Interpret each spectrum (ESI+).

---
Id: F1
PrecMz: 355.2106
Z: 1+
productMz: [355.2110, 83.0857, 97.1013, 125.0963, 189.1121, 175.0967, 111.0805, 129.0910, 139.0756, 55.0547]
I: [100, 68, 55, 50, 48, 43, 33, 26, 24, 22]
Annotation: Ion formula probably C19H31O6+. RT = 249 s.
Peak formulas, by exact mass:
  m/z 55.0547 C4H7+
  m/z 83.0857 C6H11+
  m/z 97.1013 C7H13+
  m/z 111.0805 C7H11O+
  m/z 125.0963 C8H13O+
  m/z 129.0910 C7H13O2+
  m/z 139.0756 C8H11O2+
  m/z 175.0967 C8H15O4+
  m/z 189.1121 C9H17O4+
  m/z 355.2110 C19H31O6+ (precursor)

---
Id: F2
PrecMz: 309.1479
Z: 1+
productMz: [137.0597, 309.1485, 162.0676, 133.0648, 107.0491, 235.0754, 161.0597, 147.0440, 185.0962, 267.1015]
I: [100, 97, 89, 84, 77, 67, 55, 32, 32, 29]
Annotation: Composition C20H21O3+; not identified further. RT = 249 s.
Peak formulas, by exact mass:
  m/z 107.0491 C7H7O+
  m/z 133.0648 C9H9O+
  m/z 137.0597 C8H9O2+
  m/z 147.0440 C9H7O2+
  m/z 161.0597 C10H9O2+
  m/z 162.0676 C10H10O2+•
  m/z 185.0962 C13H13O+
  m/z 235.0754 C16H11O2+ (loss of C4H10O)
  m/z 267.1015 C17H15O3+ (loss of C3H6)
  m/z 309.1485 C20H21O3+ (precursor)

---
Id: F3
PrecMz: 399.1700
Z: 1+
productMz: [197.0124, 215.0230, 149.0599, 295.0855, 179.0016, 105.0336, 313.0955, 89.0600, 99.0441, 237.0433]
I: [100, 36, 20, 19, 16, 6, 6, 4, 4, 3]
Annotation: Unassigned. RT = 253 s

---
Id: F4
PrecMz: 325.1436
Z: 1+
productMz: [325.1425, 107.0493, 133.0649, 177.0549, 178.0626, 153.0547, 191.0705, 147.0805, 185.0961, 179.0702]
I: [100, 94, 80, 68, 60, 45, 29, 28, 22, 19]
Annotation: Composition C20H21O4+; not identified further. RT = 257 s.
Peak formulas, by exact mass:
  m/z 107.0493 C7H7O+
  m/z 133.0649 C9H9O+
  m/z 147.0805 C10H11O+
  m/z 153.0547 C8H9O3+
  m/z 177.0549 C10H9O3+
  m/z 178.0626 C10H10O3+•
  m/z 179.0702 C10H11O3+
  m/z 185.0961 C13H13O+
  m/z 191.0705 C11H11O3+
  m/z 325.1425 C20H21O4+ (precursor)

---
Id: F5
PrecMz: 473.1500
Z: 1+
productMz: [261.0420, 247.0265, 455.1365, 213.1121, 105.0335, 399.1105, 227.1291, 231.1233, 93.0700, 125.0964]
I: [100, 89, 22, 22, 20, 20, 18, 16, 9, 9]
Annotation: C20H19F2N8O4+ fits the precursor and fragments; [M+H]+ of C20H18F2N8O4. Structure not assigned. RT = 259 s.
Peak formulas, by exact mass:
  m/z 93.0700 C7H9+
  m/z 105.0335 C7H5O+
  m/z 125.0964 C8H13O+
  m/z 231.1233 C12H15N4O+
  m/z 455.1365 C20H17F2N8O3+ (loss of H2O)

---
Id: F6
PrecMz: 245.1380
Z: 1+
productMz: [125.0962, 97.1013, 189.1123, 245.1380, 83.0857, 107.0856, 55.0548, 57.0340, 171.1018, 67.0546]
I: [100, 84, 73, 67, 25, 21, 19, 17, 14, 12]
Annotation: Composition C12H21O5+; not identified further. RT = 261 s.
Peak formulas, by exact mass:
  m/z 55.0548 C4H7+
  m/z 57.0340 C3H5O+
  m/z 67.0546 C5H7+
  m/z 83.0857 C6H11+
  m/z 97.1013 C7H13+
  m/z 107.0856 C8H11+
  m/z 125.0962 C8H13O+
  m/z 171.1018 C9H15O3+ (loss of C3H6O2)
  m/z 189.1123 C9H17O4+ (loss of C3H4O)
  m/z 245.1380 C12H21O5+ (precursor)

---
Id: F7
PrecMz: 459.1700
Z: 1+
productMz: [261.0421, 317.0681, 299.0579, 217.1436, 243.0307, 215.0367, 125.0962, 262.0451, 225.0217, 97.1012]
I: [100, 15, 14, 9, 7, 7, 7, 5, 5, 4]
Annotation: Ion C20H21F2N8O3+; neutral C20H20F2N8O3, RDBE 14; structure open. RT = 261 s.
Peak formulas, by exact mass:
  m/z 97.1012 C7H13+
  m/z 125.0962 C8H13O+
  m/z 299.0579 C14H8FN4O3+
  m/z 317.0681 C12H8FN7O3+•

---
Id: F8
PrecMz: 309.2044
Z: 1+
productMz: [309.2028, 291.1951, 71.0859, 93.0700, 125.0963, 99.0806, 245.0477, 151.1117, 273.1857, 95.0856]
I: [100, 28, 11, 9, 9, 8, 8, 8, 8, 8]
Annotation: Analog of FA 18:3;O; mass difference +13.9793, +O -H2. That gives C18H28O4 ([M+H]+). The link is tentative. RT = 263 s.
Peak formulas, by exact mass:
  m/z 71.0859 C5H11+
  m/z 93.0700 C7H9+
  m/z 95.0856 C7H11+
  m/z 99.0806 C6H11O+
  m/z 125.0963 C8H13O+
  m/z 151.1117 C10H15O+
  m/z 273.1857 C18H25O2+ (loss of 2 H2O)
  m/z 291.1951 C18H27O3+ (loss of H2O)
  m/z 309.2028 C18H29O4+ (precursor)

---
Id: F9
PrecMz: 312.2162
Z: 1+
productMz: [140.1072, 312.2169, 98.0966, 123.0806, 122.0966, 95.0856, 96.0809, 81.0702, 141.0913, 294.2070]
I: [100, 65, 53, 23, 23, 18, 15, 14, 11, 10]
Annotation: Composition C17H30NO4+; not identified further. RT = 264 s.
Peak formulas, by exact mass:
  m/z 81.0702 C6H9+
  m/z 95.0856 C7H11+
  m/z 96.0809 C6H10N+
  m/z 98.0966 C6H12N+
  m/z 122.0966 C8H12N+
  m/z 123.0806 C8H11O+
  m/z 140.1072 C8H14NO+
  m/z 141.0913 C8H13O2+
  m/z 294.2070 C17H28NO3+ (loss of H2O)
  m/z 312.2169 C17H30NO4+ (precursor)

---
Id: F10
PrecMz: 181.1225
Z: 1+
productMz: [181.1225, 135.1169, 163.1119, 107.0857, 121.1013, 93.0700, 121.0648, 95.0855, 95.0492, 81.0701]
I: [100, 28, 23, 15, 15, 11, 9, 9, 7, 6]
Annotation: Formula C11H16O2, ion [M+H]+. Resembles Dihydroactinidiolide (CC1(C)CCCC2(C)OC(=O)C=C12) but not peak for peak; possibly an isomer. Class: Organoheterocyclic compounds / Benzofurans. RT = 266 s.
Peak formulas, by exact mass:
  m/z 81.0701 C6H9+
  m/z 93.0700 C7H9+ (loss of C4H8O2)
  m/z 95.0855 C7H11+ (loss of C4H6O2)
  m/z 107.0857 C8H11+ (loss of C3H6O2)
  m/z 121.0648 C8H9O+ (loss of C3H8O)
  m/z 121.1013 C9H13+ (loss of C2H4O2)
  m/z 135.1169 C10H15+ (loss of CH2O2)
  m/z 163.1119 C11H15O+ (loss of H2O)
  m/z 181.1225 C11H17O2+ (precursor)

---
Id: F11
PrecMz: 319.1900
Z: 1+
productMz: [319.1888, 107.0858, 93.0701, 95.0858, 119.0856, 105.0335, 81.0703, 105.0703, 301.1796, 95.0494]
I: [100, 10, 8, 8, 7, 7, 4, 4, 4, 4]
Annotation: Composition C19H27O4+; not identified further. RT = 266 s.
Peak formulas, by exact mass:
  m/z 81.0703 C6H9+
  m/z 93.0701 C7H9+
  m/z 95.0494 C6H7O+
  m/z 95.0858 C7H11+
  m/z 105.0335 C7H5O+
  m/z 105.0703 C8H9+
  m/z 107.0858 C8H11+
  m/z 119.0856 C9H11+
  m/z 301.1796 C19H25O3+ (loss of H2O)
  m/z 319.1888 C19H27O4+ (precursor)

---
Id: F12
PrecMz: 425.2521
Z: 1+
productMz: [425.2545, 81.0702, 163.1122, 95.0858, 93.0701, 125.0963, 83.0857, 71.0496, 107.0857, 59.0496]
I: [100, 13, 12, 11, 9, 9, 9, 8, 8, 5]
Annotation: Precursor ion composition C23H37O7+; no structure assigned. RT = 268 s.
Peak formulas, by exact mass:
  m/z 59.0496 C3H7O+
  m/z 71.0496 C4H7O+
  m/z 81.0702 C6H9+
  m/z 83.0857 C6H11+
  m/z 93.0701 C7H9+
  m/z 95.0858 C7H11+
  m/z 107.0857 C8H11+
  m/z 125.0963 C8H13O+
  m/z 163.1122 C11H15O+
  m/z 425.2545 C23H37O7+ (precursor)

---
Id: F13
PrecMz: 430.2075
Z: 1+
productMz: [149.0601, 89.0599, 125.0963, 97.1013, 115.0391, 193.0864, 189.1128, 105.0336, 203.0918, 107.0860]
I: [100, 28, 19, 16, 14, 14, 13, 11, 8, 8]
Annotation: Ion C20H32NO9+, likely [M+NH4]+ of C20H28O9; structure open. Likely class: Benzene and substituted derivatives. RT = 270 s.
Ranked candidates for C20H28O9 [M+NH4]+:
  0.13 O=C(CCCC(=O)OCCOCCOC(=O)c1ccccc1)OCCOCCO (in silico)
  0.87 other
Peak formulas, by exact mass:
  m/z 89.0599 C4H9O2+
  m/z 97.1013 C7H13+
  m/z 105.0336 C7H5O+
  m/z 107.0860 C8H11+
  m/z 115.0391 C5H7O3+
  m/z 125.0963 C8H13O+
  m/z 149.0601 C9H9O2+
  m/z 189.1128 C9H17O4+
  m/z 193.0864 C11H13O3+
  m/z 203.0918 C9H15O5+

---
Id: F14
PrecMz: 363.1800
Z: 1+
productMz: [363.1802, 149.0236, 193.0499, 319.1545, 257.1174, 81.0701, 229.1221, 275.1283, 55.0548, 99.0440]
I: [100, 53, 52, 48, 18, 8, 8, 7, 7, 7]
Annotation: Composition C20H27O6+; not identified further. RT = 272 s.
Peak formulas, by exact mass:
  m/z 55.0548 C4H7+
  m/z 81.0701 C6H9+
  m/z 99.0440 C5H7O2+
  m/z 149.0236 C8H5O3+
  m/z 193.0499 C10H9O4+
  m/z 229.1221 C15H17O2+
  m/z 257.1174 C16H17O3+
  m/z 275.1283 C16H19O4+ (loss of C4H8O2)
  m/z 319.1545 C18H23O5+ (loss of C2H4O)
  m/z 363.1802 C20H27O6+ (precursor)

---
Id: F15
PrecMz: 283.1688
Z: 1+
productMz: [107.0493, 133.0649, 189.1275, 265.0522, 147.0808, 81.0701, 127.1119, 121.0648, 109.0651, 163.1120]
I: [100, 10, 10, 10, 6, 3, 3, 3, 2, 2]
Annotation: Composition C19H23O2+; not identified further. RT = 278 s.
Ranked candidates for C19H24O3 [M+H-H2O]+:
  0.10 Centrolobol, Oc1ccc(CCCCC(O)CCc2ccc(O)cc2)cc1
  0.90 other
Peak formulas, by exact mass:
  m/z 107.0493 C7H7O+
  m/z 133.0649 C9H9O+
  m/z 147.0808 C10H11O+
  m/z 189.1275 C13H17O+ (loss of C6H6O)

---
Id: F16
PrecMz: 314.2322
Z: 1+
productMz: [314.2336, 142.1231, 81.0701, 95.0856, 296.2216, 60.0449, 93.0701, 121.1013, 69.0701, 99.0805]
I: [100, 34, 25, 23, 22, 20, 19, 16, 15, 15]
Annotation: Ion formula probably C17H32NO4+. RT = 279 s.
Peak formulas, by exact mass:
  m/z 60.0449 C2H6NO+
  m/z 69.0701 C5H9+
  m/z 81.0701 C6H9+
  m/z 93.0701 C7H9+
  m/z 95.0856 C7H11+
  m/z 99.0805 C6H11O+
  m/z 121.1013 C9H13+
  m/z 142.1231 C8H16NO+
  m/z 296.2216 C17H30NO3+ (loss of H2O)
  m/z 314.2336 C17H32NO4+ (precursor)

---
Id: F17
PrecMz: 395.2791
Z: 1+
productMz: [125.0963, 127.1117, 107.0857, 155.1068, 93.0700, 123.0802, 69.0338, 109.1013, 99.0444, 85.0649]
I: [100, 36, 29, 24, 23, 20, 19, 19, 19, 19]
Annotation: Composition C23H39O5+; not identified further. RT = 284 s.
Peak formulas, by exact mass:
  m/z 69.0338 C4H5O+
  m/z 85.0649 C5H9O+
  m/z 93.0700 C7H9+
  m/z 99.0444 C5H7O2+
  m/z 107.0857 C8H11+
  m/z 109.1013 C8H13+
  m/z 123.0802 C8H11O+
  m/z 125.0963 C8H13O+
  m/z 127.1117 C8H15O+
  m/z 155.1068 C9H15O2+

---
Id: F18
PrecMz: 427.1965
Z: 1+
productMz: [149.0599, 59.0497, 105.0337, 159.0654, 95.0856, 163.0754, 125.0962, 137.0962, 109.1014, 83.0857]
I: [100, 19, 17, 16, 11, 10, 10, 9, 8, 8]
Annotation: Composition C21H31O9+; not identified further. This ion alone may not settle the call. RT = 287 s.
Peak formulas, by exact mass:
  m/z 59.0497 C3H7O+
  m/z 83.0857 C6H11+
  m/z 95.0856 C7H11+
  m/z 105.0337 C7H5O+
  m/z 109.1014 C8H13+
  m/z 125.0962 C8H13O+
  m/z 137.0962 C9H13O+
  m/z 149.0599 C9H9O2+
  m/z 159.0654 C7H11O4+
  m/z 163.0754 C10H11O2+

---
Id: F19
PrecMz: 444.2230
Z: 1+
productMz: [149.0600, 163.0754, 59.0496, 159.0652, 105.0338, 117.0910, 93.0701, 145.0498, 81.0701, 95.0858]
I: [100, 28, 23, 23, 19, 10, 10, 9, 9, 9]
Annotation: Ion C21H34NO9+, likely [M+NH4]+ of C21H30O9; structure open. Likely class: Benzene and substituted derivatives. RT = 288 s.
Peak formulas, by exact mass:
  m/z 59.0496 C3H7O+
  m/z 81.0701 C6H9+
  m/z 93.0701 C7H9+
  m/z 95.0858 C7H11+
  m/z 105.0338 C7H5O+
  m/z 117.0910 C6H13O2+
  m/z 145.0498 C6H9O4+
  m/z 149.0600 C9H9O2+
  m/z 159.0652 C7H11O4+
  m/z 163.0754 C10H11O2+

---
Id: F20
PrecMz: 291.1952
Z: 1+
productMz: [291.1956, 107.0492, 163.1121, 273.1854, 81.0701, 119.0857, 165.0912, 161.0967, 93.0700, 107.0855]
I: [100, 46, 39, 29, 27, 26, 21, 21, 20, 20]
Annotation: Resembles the [M+H-H2O]+ spectrum of FA 18:4;O (m/z 275.2006); the precursor differs by +O. That gives C18H27O3+. The link is tentative. RT = 291 s.
Peak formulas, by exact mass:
  m/z 81.0701 C6H9+
  m/z 93.0700 C7H9+
  m/z 107.0492 C7H7O+
  m/z 107.0855 C8H11+
  m/z 119.0857 C9H11+
  m/z 161.0967 C11H13O+
  m/z 163.1121 C11H15O+
  m/z 165.0912 C10H13O2+
  m/z 273.1854 C18H25O2+ (loss of H2O)
  m/z 291.1956 C18H27O3+ (precursor)

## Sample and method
Instrument: Q Exactive
Method: C18 RP-UHPLC Q Exactive positive
Run type: blank
Project: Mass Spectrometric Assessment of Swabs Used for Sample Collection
Keywords: Swab, metabolomics, GNPS, feces
Accession: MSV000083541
